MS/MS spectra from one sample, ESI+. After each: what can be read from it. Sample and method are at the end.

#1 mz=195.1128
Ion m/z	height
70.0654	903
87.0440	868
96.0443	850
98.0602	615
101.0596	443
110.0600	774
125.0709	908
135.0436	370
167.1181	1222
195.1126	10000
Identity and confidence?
Tentative composition C10H15N2O2+. RT 21 s.
Peak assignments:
- 70.0654 C4H8N+
- 87.0440 C4H7O2+
- 96.0443 C5H6NO+ loss of C5H9NO
- 98.0602 C5H8NO+ loss of C5H7NO
- 101.0596 C5H9O2+ loss of C5H6N2
- 110.0600 C6H8NO+ loss of C4H7NO
- 125.0709 C6H9N2O+ loss of C4H6O
- 135.0436 C8H7O2+ loss of C2H8N2
- 167.1181 C9H15N2O+ loss of CO
- 195.1126 precursor

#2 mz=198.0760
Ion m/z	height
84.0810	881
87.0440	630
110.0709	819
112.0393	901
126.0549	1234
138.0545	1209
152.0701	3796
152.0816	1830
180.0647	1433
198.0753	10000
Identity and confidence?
The ion is C9H12NO4+. RT 23 s.
Peak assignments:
- 84.0810 C5H10N+
- 87.0440 C4H7O2+
- 112.0393 C5H6NO2+ loss of C4H6O2
- 126.0549 C6H8NO2+ loss of C3H4O2
- 138.0545 C7H8NO2+ loss of C2H4O2
- 152.0701 C8H10NO2+ loss of CH2O2
- 180.0647 C9H10NO3+ loss of H2O
- 198.0753 precursor

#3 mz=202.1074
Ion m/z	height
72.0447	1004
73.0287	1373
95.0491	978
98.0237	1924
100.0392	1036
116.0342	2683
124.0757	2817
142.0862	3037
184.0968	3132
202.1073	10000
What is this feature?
The ion is C9H16NO4+. Likely class: Organooxygen compounds. RT 32 s.
Peak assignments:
- 72.0447 C3H6NO+
- 73.0287 C3H5O2+
- 95.0491 C6H7O+
- 98.0237 C4H4NO2+
- 100.0392 C4H6NO2+
- 116.0342 C4H6NO3+ loss of C5H10O
- 124.0757 C7H10NO+ loss of C2H6O3
- 142.0862 C7H12NO2+ loss of C2H4O2
- 184.0968 C9H14NO3+ loss of H2O
- 202.1073 precursor

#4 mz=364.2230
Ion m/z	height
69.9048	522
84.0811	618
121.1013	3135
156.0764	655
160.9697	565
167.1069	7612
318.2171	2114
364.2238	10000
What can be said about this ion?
Tentative composition C19H30N3O4+. RT 37 s.
Peak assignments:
- 84.0811 C5H10N+
- 121.1013 C9H13+
- 156.0764 C6H10N3O2+
- 167.1069 C10H15O2+
- 318.2171 C18H28N3O2+ loss of CH2O2
- 364.2238 precursor

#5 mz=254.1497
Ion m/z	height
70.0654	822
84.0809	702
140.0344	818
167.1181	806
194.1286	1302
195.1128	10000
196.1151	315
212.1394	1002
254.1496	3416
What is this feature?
C12H20N3O3+; most likely C12H19N3O3 as [M+H]+. No structure assigned. RT 39 s.
Chance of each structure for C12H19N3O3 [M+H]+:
- CC(=O)NCCCC1NC(=O)C2CCCN2C1=O (in silico) 0.22
- none of these 0.78
Peak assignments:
- 70.0654 C4H8N+
- 84.0809 C5H10N+
- 140.0344 C6H6NO3+
- 167.1181 C9H15N2O+ loss of C3H5NO2
- 194.1286 C10H16N3O+ loss of C2H4O2
- 195.1128 C10H15N2O2+ loss of C2H5NO
- 212.1394 C10H18N3O2+ loss of C2H2O
- 254.1496 precursor

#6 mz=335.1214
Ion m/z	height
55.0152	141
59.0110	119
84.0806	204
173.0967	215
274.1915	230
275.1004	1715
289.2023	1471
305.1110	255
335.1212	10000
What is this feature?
The ion is C14H20N2NaO6+. Likely class: Carboxylic acids and derivatives. Another ion of the same compound would help confirm this. RT 140 s.
Peak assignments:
- 55.0152 CH4NaO+
- 84.0806 C5H10N+
- 173.0967 C12H13O+
- 275.1004 C12H16N2NaO4+ loss of C2H4O2
- 305.1110 C13H18N2NaO5+ loss of CH2O
- 335.1212 precursor

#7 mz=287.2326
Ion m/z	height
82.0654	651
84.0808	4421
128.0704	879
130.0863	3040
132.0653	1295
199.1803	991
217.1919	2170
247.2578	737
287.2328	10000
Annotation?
C15H31N2O3+; most likely C15H30N2O3 as [M+H]+. No structure assigned. Likely class: Carboxylic acids and derivatives. RT 151 s.
Chance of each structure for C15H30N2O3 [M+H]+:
- CCCCCNCCCCC(NC(=O)CCC)C(=O)O (in silico) 0.12
- none of these 0.88
Peak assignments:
- 82.0654 C5H8N+
- 84.0808 C5H10N+
- 128.0704 C6H10NO2+
- 130.0863 C6H12NO2+
- 132.0653 C5H10NO3+
- 199.1803 C11H23N2O+ loss of C4H8O2
- 217.1919 C11H25N2O2+ loss of C4H6O
- 287.2328 precursor

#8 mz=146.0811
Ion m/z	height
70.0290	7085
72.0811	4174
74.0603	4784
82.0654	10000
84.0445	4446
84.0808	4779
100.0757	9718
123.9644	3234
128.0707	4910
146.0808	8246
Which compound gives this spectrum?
The ion is C6H12NO3+. RT 153 s.
Peak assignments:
- 70.0290 C3H4NO+ loss of C3H8O2
- 72.0811 C4H10N+ loss of C2H2O3
- 74.0603 C3H8NO+ loss of C3H4O2
- 82.0654 C5H8N+ loss of CH2O2 + H2O
- 84.0445 C4H6NO+ loss of C2H6O2
- 84.0808 C5H10N+ loss of CH2O3
- 100.0757 C5H10NO+ loss of CH2O2
- 128.0707 C6H10NO2+ loss of H2O
- 146.0808 precursor

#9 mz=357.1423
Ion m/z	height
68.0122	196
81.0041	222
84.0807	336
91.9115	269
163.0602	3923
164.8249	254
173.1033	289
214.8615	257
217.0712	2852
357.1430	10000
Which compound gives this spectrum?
The ion is C17H22N2NaO5+. Another ion of the same compound would help confirm this. RT 173 s.
Peak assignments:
- 68.0122 C3H2NO+
- 84.0807 C5H10N+
- 163.0602 C6H11O5+
- 217.0712 C10H12NNaO3+•
- 357.1430 precursor

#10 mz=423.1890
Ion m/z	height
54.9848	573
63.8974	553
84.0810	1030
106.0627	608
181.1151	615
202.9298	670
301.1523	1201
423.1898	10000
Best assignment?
C22H28N2NaO5+; most likely C22H28N2O5 as [M+Na]+. No structure assigned. Another ion of the same compound would help confirm this. RT 175 s.
Peak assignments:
- 84.0810 C5H10N+
- 106.0627 C5H9NNa+
- 301.1523 C15H22N2NaO3+
- 423.1898 precursor

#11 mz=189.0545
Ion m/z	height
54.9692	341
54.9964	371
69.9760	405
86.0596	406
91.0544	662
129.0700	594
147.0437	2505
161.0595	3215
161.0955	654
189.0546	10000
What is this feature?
The ion is C11H9O3+. RT 199 s.
Peak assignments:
- 91.0544 C7H7+ loss of C4H2O3
- 147.0437 C9H7O2+ loss of C2H2O
- 161.0595 C10H9O2+ loss of CO
- 189.0546 precursor

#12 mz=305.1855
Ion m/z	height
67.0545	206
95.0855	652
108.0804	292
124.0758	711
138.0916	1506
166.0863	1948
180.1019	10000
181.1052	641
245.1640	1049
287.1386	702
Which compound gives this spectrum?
The ion is C17H25N2O3+. RT 203 s.
Peak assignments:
- 95.0855 C7H11+
- 124.0758 C7H10NO+
- 138.0916 C8H12NO+
- 166.0863 C9H12NO2+
- 180.1019 C10H14NO2+
- 245.1640 C15H21N2O+ loss of C2H4O2

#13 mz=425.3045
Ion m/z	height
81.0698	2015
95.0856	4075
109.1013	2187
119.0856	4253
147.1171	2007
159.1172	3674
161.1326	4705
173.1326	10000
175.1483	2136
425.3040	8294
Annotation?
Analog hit: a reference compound | COC(=O)C1(C)CCC2(C)CCC3(C)C(=C2C1)CC(=O)C1C2(C)CCC(=O)C(C)(C)C2CCC13C | [M+H]+ | delta -58.0419 | -C3H6O. That gives C28H40O3 ([M+H]+). Treat the relationship as a lead only. RT 249 s.
Peak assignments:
- 81.0698 C6H9+
- 95.0856 C7H11+
- 109.1013 C8H13+
- 119.0856 C9H11+
- 147.1171 C11H15+
- 159.1172 C12H15+
- 161.1326 C12H17+
- 173.1326 C13H17+
- 175.1483 C13H19+
- 425.3040 precursor

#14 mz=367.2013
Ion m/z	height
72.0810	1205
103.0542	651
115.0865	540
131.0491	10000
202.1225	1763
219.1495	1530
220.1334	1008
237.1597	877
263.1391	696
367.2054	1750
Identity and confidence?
C22H27N2O3+; most likely C22H26N2O3 as [M+H]+. No structure assigned. RT 253 s.
Chance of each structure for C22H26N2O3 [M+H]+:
- O=C(C=Cc1ccccc1)NCCCCNC(=O)CCc1ccc(O)cc1 (in silico) 0.13
- O=C(C=Cc1ccccc1)NCCCCNC(=O)C(O)Cc1ccccc1 (in silico) 0.05
- none of these 0.82
Peak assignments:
- 72.0810 C4H10N+
- 103.0542 C8H7+
- 115.0865 C5H11N2O+
- 131.0491 C9H7O+
- 202.1225 C13H16NO+
- 219.1495 C13H19N2O+
- 220.1334 C13H18NO2+
- 237.1597 C13H21N2O2+
- 263.1391 C14H19N2O3+
- 367.2054 precursor

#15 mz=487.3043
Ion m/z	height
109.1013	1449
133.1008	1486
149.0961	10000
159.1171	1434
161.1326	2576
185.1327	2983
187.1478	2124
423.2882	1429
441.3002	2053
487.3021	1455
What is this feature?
The ion is C29H43O6+. RT 273 s.
Peak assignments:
- 109.1013 C8H13+
- 133.1008 C10H13+
- 149.0961 C10H13O+
- 159.1171 C12H15+
- 161.1326 C12H17+
- 185.1327 C14H17+
- 187.1478 C14H19+
- 423.2882 C28H39O3+ loss of CH2O2 + H2O
- 441.3002 C28H41O4+ loss of CH2O2
- 487.3021 precursor

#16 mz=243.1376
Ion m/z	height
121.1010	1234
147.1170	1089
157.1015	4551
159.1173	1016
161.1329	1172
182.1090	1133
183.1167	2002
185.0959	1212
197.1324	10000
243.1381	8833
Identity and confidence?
The ion is C16H19O2+. RT 295 s.
Peak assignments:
- 121.1010 C9H13+
- 147.1170 C11H15+ loss of C5H4O2
- 157.1015 C12H13+ loss of C4H6O2
- 159.1173 C12H15+ loss of C4H4O2
- 161.1329 C12H17+ loss of C4H2O2
- 182.1090 C14H14+•
- 183.1167 C14H15+ loss of C2H4O2
- 185.0959 C13H13O+ loss of C3H6O
- 197.1324 C15H17+ loss of CH2O2
- 243.1381 precursor

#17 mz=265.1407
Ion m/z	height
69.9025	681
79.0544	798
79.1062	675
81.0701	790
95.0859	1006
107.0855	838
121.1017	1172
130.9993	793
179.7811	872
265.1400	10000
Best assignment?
The ion is C13H22NaO4+. Another ion of the same compound would help confirm this. RT 301 s.
Peak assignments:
- 79.0544 C6H7+
- 81.0701 C6H9+
- 95.0859 C7H11+
- 107.0855 C8H11+
- 121.1017 C9H13+
- 265.1400 precursor

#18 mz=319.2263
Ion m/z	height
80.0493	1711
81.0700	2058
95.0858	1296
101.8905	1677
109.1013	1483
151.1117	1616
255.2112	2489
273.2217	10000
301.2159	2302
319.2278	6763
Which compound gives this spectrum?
The ion is C20H31O3+. Likely class: Prenol lipids. RT 305 s.
Peak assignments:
- 81.0700 C6H9+
- 95.0858 C7H11+
- 109.1013 C8H13+
- 151.1117 C10H15O+
- 255.2112 C19H27+ loss of CH2O2 + H2O
- 273.2217 C19H29O+ loss of CH2O2
- 301.2159 C20H29O2+ loss of H2O
- 319.2278 precursor

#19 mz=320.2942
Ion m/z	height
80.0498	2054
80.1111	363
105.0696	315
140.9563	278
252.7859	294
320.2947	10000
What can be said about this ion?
The ion is C21H38NO+. Likely class: Pyridines and derivatives. RT 305 s.
Chance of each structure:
- N-[(4-methylphenyl)methyl]-2-undecoxyethanamine, CCCCCCCCCCCOCCNCc1ccc(C)cc1 as [M+H]+ 0.05
- 16-pyridin-1-ium-1-ylhexadecan-1-ol, OCCCCCCCCCCCCCCCC[n+]1ccccc1 as [M]+ 0.04
- N-[(3-methylphenyl)methyl]-2-undecoxyethanamine, CCCCCCCCCCCOCCNCc1cccc(C)c1 as [M+H]+ 0.03
- none of these 0.88
Peak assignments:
- 80.0498 C5H6N+
- 105.0696 C8H9+
- 320.2947 precursor

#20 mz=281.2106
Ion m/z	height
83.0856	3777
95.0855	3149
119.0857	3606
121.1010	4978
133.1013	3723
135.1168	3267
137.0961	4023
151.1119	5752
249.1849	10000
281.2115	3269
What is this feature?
The ion is C17H29O3+. RT 312 s.
Peak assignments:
- 83.0856 C6H11+
- 95.0855 C7H11+
- 119.0857 C9H11+
- 121.1010 C9H13+
- 133.1013 C10H13+
- 135.1168 C10H15+
- 137.0961 C9H13O+
- 151.1119 C10H15O+
- 249.1849 C16H25O2+ loss of CH4O
- 281.2115 precursor

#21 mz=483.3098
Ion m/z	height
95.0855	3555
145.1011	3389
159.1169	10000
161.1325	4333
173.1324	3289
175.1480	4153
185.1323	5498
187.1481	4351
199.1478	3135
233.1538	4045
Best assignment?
The ion is C30H43O5+. RT 321 s.
Peak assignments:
- 95.0855 C7H11+
- 145.1011 C11H13+
- 159.1169 C12H15+
- 161.1325 C12H17+
- 173.1324 C13H17+
- 175.1480 C13H19+
- 185.1323 C14H17+
- 187.1481 C14H19+
- 199.1478 C15H19+
- 233.1538 C15H21O2+

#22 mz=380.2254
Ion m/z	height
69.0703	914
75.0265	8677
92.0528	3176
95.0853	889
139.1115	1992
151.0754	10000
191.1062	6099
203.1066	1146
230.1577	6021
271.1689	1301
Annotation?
C21H34NO3S+; most likely C21H33NO3S as [M+H]+. No structure assigned. Likely class: Benzopyrans. RT 324 s.
Chance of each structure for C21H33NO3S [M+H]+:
- CSCCNC(=O)C(C)CCCC1(C)CCc2cc(O)c(C)c(C)c2O1 (in silico) 0.21
- none of these 0.79
Peak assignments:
- 69.0703 C5H9+
- 75.0265 C3H7S+
- 92.0528 C3H10NS+
- 95.0853 C7H11+
- 139.1115 C9H15O+
- 151.0754 C9H11O2+
- 191.1062 C12H15O2+
- 203.1066 C13H15O2+
- 230.1577 C12H24NOS+
- 271.1689 C18H23O2+

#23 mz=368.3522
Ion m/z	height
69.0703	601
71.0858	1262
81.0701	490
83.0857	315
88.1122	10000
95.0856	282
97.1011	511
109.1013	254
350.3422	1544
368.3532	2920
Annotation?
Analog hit: 3-hydroxyhexadecanoyl amylamine | CCCCCCCCCCCCCC(O)CC(=O)NCCCCC | [M+H]+ | delta +26.0157 | +C2H2. Formula C23H45NO2, [M+H]+. Treat the relationship as a lead only. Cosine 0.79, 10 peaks. RT 430 s.
Peak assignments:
- 69.0703 C5H9+
- 71.0858 C5H11+
- 81.0701 C6H9+
- 83.0857 C6H11+
- 88.1122 C5H14N+
- 95.0856 C7H11+
- 97.1011 C7H13+
- 109.1013 C8H13+
- 350.3422 C23H44NO+ loss of H2O
- 368.3532 precursor

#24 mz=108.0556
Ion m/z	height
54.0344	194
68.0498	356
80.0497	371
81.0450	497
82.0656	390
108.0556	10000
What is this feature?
C5H6N3+; most likely C5H5N3 as [M+H]+. No structure assigned. RT 703 s.
Peak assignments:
- 54.0344 C3H4N+ loss of C2H2N2
- 68.0498 C4H6N+ loss of CN2
- 81.0450 C4H5N2+ loss of HCN
- 108.0556 precursor

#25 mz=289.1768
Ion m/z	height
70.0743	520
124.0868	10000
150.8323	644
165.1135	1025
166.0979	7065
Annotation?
C14H21N6O+; most likely C14H20N6O as [M+H]+. No structure assigned. RT 711 s.
Peak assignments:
- 124.0868 C6H10N3+
- 165.1135 C8H13N4+
- 166.0979 C8H12N3O+

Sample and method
Organism or sample type: Mus musculus
Acquired on: Q Exactive
Run details: time: day 48; material: feces; latitude and longitude as deposited: 40.10 N, 107.25 W; setting: chronic disruption of rhythms; treatment: vehicle (borate-buffered saline); social defeat: SD; method: C18 reverse phase, positive mode, Q Exactive; strain: C57BL/6N
Study: ONR Primary - Stool
